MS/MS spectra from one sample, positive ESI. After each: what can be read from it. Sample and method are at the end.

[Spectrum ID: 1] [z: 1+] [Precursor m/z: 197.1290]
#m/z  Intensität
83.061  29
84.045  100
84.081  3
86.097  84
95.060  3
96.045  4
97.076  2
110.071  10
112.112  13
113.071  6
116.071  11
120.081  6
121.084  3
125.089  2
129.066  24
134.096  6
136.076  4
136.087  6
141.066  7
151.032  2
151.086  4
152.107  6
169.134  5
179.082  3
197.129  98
Ion formula C10H17N2O2+; adduct and structure open. Likely class: Carboxylic acids and derivatives. tR 1.1 min.
Peak formulas, by exact mass: 197.129 = C10H17N2O2+ (precursor); 169.134 = C9H17N2O+ loss of CO; 152.107 = C9H14NO+ loss of CH3NO; 141.066 = C6H9N2O2+ loss of C4H8; 134.096 = C9H12N+ loss of CH5NO2; 129.066 = C5H9N2O2+ loss of C5H8; 120.081 = C8H10N+ loss of C2H7NO2; 116.071 = C5H10NO2+ loss of C5H7N; 113.071 = C5H9N2O+ loss of C5H8O; 112.112 = C7H14N+ loss of C3H3NO2; 86.097 = C5H12N+; 84.045 = C4H6NO+; 83.061 = C4H7N2+
Possible structures (probability): N-(2-hydroxy-3-methylbutyl)-5-oxopyrrolidine-2-carboxamide, CC(C)C(O)CNC(=O)C1CCC(=O)N1 as [M+H-H2O]+, p=6%; Fasoracetam, O=C1CCC(C(=O)N2CCCCC2)N1 as [M+H]+, p=6%; N-(3-hydroxypentyl)-5-oxopyrrolidine-2-carboxamide, CCC(O)CCNC(=O)C1CCC(=O)N1 as [M+H-H2O]+, p=3%; something else, p=85%

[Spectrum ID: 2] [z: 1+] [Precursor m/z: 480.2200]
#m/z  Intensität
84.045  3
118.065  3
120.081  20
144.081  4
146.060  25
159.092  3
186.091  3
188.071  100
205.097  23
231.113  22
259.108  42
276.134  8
No annotation. tR 1.2 min.

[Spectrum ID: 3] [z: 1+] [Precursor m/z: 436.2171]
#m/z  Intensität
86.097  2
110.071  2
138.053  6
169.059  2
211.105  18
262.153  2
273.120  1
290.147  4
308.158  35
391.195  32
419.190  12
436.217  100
C18H31N5NaO6+; most likely C18H31N5O6 as [M+Na]+. No structure assigned. Likely class: Polypeptides. tR 1.2 min.
Peak formulas, by exact mass: 436.217 = C18H31N5NaO6+ (precursor); 419.190 = C18H28N4NaO6+ loss of NH3; 391.195 = C17H28N4NaO5+ loss of CH3NO; 262.153 = C12H21N3NaO2+; 211.105 = C8H16N2NaO3+; 169.059 = C5H10N2NaO3+; 138.053 = C5H9NNaO2+; 110.071 = C5H8N3+; 86.097 = C5H12N+
Possible structures for C18H31N5O6 [M+Na]+ (probability): CC(C)CC(N)C(=O)NCC(=O)N1CCCC1C(=O)NC(CCC(N)=O)C(=O)O (in silico), p=7%; CCC(C)C(N)C(=O)NCC(=O)N1CCCC1C(=O)NC(CCC(N)=O)C(=O)O (in silico), p=3%; something else, p=90%

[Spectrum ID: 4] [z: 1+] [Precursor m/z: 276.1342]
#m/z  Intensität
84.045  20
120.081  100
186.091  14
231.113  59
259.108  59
Ion formula C14H18N3O3+; adduct and structure open. Likely class: Carboxylic acids and derivatives. tR 1.3 min.
Peak formulas, by exact mass: 259.108 = C14H15N2O3+ loss of NH3; 231.113 = C13H15N2O2+ loss of CH3NO; 186.091 = C12H12NO+ loss of C2H6N2O2; 120.081 = C8H10N+; 84.045 = C4H6NO+
Possible structures for C14H17N3O3 [M+H]+ (probability): Cyclo(S-Phe-S-Gln), NC(=O)CCC1NC(=O)C(Cc2ccccc2)NC1=O, p=30%; something else, p=70%

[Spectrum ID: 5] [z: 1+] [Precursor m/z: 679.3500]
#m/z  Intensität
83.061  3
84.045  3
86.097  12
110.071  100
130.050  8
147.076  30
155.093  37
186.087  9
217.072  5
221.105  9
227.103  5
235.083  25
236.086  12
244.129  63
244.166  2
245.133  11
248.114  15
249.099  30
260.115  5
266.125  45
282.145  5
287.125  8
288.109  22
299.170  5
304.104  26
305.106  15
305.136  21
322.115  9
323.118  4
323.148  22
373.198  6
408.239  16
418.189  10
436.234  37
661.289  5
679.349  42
C29H47N10O9+; most likely C29H46N10O9 as [M+H]+. No structure assigned. Likely class: Polypeptides. tR 1.3 min.
Peak formulas, by exact mass: 679.349 = C29H47N10O9+ (precursor); 260.115 = C12H14N5O2+; 249.099 = C11H13N4O3+; 248.114 = C11H14N5O2+; 244.129 = C10H18N3O4+; 235.083 = C10H11N4O3+; 227.103 = C10H15N2O4+; 217.072 = C10H9N4O2+; 186.087 = C7H12N3O3+; 155.093 = C6H11N4O+; 147.076 = C5H11N2O3+; 130.050 = C5H8NO3+; 110.071 = C5H8N3+; 86.097 = C5H12N+
Possible structures for C29H46N10O9 [M+H]+ (probability): CC(C)CC(NC(=O)CNC(=O)C(CCC(N)=O)NC(=O)C(N)Cc1cnc[nH]1)C(=O)N1CCCC1C(=O)NC(CCC(N)=O)C(=O)O, p=30%; CCC(C)C(NC(=O)CNC(=O)C(CCC(N)=O)NC(=O)C(N)Cc1cnc[nH]1)C(=O)N1CCCC1C(=O)NC(CCC(N)=O)C(=O)O (in silico), p=5%; something else, p=65%

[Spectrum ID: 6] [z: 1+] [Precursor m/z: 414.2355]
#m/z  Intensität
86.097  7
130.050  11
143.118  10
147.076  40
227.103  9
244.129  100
C18H32N5O6+; most likely C18H31N5O6 as [M+H]+. No structure assigned. Likely class: Polypeptides. tR 1.3 min.
Peak formulas, by exact mass: 244.129 = C10H18N3O4+; 227.103 = C10H15N2O4+; 147.076 = C5H11N2O3+; 143.118 = C7H15N2O+; 130.050 = C5H8NO3+; 86.097 = C5H12N+
Possible structures for C18H31N5O6 [M+H]+ (probability): CC(C)CC(NC(=O)CN)C(=O)N1CCCC1C(=O)NC(CCC(N)=O)C(=O)O (in silico), p=6%; CCC(C)C(NC(=O)CN)C(=O)N1CCCC1C(=O)NC(CCC(N)=O)C(=O)O (in silico), p=5%; something else, p=89%

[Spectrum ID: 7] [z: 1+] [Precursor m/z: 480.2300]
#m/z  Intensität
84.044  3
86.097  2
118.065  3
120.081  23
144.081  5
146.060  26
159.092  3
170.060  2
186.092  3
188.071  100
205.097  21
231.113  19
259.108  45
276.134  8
Unknown. tR 1.3 min.

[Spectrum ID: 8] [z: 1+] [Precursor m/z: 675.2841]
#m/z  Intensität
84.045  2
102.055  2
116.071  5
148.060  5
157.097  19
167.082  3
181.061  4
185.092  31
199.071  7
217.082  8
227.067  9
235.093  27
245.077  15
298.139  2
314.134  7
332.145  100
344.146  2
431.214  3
C27H43N6O14+; most likely C27H42N6O14 as [M+H]+. No structure assigned. Likely class: Polypeptides. tR 1.3 min.
Peak formulas, by exact mass: 332.145 = C13H22N3O7+; 314.134 = C13H20N3O6+; 245.077 = C9H13N2O6+; 235.093 = C8H15N2O6+; 227.067 = C9H11N2O5+; 217.082 = C8H13N2O5+; 199.071 = C8H11N2O4+; 185.092 = C8H13N2O3+; 157.097 = C7H13N2O2+; 148.060 = C5H10NO4+; 116.071 = C5H10NO2+

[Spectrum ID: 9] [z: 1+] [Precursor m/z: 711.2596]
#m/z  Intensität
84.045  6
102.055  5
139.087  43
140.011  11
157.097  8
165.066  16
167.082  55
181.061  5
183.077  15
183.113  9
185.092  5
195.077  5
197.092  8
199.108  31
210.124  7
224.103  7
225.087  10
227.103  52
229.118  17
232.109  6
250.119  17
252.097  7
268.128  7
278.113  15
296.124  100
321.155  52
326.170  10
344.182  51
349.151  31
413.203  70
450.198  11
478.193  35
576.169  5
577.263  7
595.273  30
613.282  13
Ion C27H43N4O18+; neutral C27H42N4O18, RDBE 9; structure open. tR 1.4 min.
Peak formulas, by exact mass: 595.273 = C25H43N2O14+; 577.263 = C25H41N2O13+; 576.169 = C22H30N3O15+; 478.193 = C20H32NO12+; 450.198 = C19H32NO11+; 344.182 = C15H26N3O6+; 326.170 = C15H24N3O5+; 296.124 = C13H18N3O5+; 278.113 = C13H16N3O4+; 268.128 = C12H18N3O4+; 252.097 = C11H14N3O4+; 250.119 = C12H16N3O3+; 232.109 = C12H14N3O2+; 229.118 = C10H17N2O4+; 227.103 = C10H15N2O4+; 225.087 = C10H13N2O4+; 224.103 = C10H14N3O3+; 210.124 = C10H16N3O2+; 199.108 = C9H15N2O3+; 197.092 = C9H13N2O3+; 195.077 = C9H11N2O3+; 185.092 = C8H13N2O3+; 183.113 = C9H15N2O2+; 183.077 = C8H11N2O3+; 181.061 = C8H9N2O3+; 167.082 = C8H11N2O2+; 165.066 = C8H9N2O2+; 157.097 = C7H13N2O2+; 140.011 = C6H4O4+•; 139.087 = C7H11N2O+; 102.055 = C4H8NO2+; 84.045 = C4H6NO+

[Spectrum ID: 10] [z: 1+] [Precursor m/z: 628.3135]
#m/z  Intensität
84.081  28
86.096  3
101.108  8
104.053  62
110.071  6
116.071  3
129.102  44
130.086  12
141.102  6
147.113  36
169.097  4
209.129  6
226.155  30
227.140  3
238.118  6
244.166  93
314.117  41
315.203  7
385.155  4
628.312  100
C27H46N7O8S+; most likely C27H45N7O8S as [M+H]+. No structure assigned. Likely class: Polypeptides. tR 1.4 min.
Peak formulas, by exact mass: 628.312 = C27H46N7O8S+ (precursor); 385.155 = C16H25N4O5S+; 315.203 = C14H27N4O4+; 244.166 = C11H22N3O3+; 238.118 = C11H16N3O3+; 226.155 = C11H20N3O2+; 209.129 = C11H17N2O2+; 169.097 = C8H13N2O2+; 147.113 = C6H15N2O2+; 141.102 = C7H13N2O+; 130.086 = C6H12NO2+; 129.102 = C6H13N2O+; 110.071 = C5H8N3+; 104.053 = C4H10NS+; 101.108 = C5H13N2+; 84.081 = C5H10N+
Possible structures for C27H45N7O8S [M+H]+ (probability): CSCCC(NC(=O)C(C)NC(=O)C1CCC(=O)N1)C(=O)NC(C)C(=O)N1CCCC1C(=O)NC(CCCCN)C(=O)O (in silico), p=20%; something else, p=80%

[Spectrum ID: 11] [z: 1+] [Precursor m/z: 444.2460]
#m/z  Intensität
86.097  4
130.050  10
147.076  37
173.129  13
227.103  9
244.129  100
C19H34N5O7+; most likely C19H33N5O7 as [M+H]+. No structure assigned. tR 1.4 min.
Peak formulas, by exact mass: 244.129 = C10H18N3O4+; 227.103 = C10H15N2O4+; 173.129 = C8H17N2O2+; 147.076 = C5H11N2O3+; 130.050 = C5H8NO3+
Possible structures for C19H33N5O7 [M+H]+ (probability): CCC(C)C(NC(=O)C(N)CO)C(=O)N1CCCC1C(=O)NC(CCC(N)=O)C(=O)O (in silico), p=13%; CC(C)CC(NC(=O)C(N)CO)C(=O)N1CCCC1C(=O)NC(CCC(N)=O)C(=O)O (in silico), p=6%; something else, p=81%

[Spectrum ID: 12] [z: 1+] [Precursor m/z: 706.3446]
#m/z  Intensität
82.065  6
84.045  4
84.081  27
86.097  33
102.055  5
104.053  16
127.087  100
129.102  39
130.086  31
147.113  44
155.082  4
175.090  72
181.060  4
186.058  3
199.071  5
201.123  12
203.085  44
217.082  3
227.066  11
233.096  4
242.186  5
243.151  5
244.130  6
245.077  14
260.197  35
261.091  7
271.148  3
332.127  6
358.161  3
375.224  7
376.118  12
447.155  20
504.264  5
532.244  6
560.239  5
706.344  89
C29H52N7O11S+; most likely C29H51N7O11S as [M+H]+. No structure assigned. Likely class: Polypeptides. tR 1.4 min.
Peak formulas, by exact mass: 706.344 = C29H52N7O11S+ (precursor); 560.239 = C23H38N5O9S+; 532.244 = C22H38N5O8S+; 447.155 = C17H27N4O8S+; 375.224 = C16H31N4O6+; 260.197 = C12H26N3O3+; 245.077 = C9H13N2O6+; 242.186 = C12H24N3O2+; 227.066 = C9H11N2O5+; 201.123 = C9H17N2O3+; 199.071 = C8H11N2O4+; 175.090 = C7H15N2OS+; 147.113 = C6H15N2O2+; 130.086 = C6H12NO2+; 129.102 = C6H13N2O+; 127.087 = C6H11N2O+; 104.053 = C4H10NS+; 102.055 = C4H8NO2+; 86.097 = C5H12N+; 84.081 = C5H10N+; 82.065 = C5H8N+

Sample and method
Species: Bacillus cereus
MS platform: Q Exactive
Preparation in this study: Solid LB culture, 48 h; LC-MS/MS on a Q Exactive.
Sample metadata: medium: LB agar; strain: AH187; time: 48 h
Study: Baccereus
Keywords: Bacillus cereus mutants
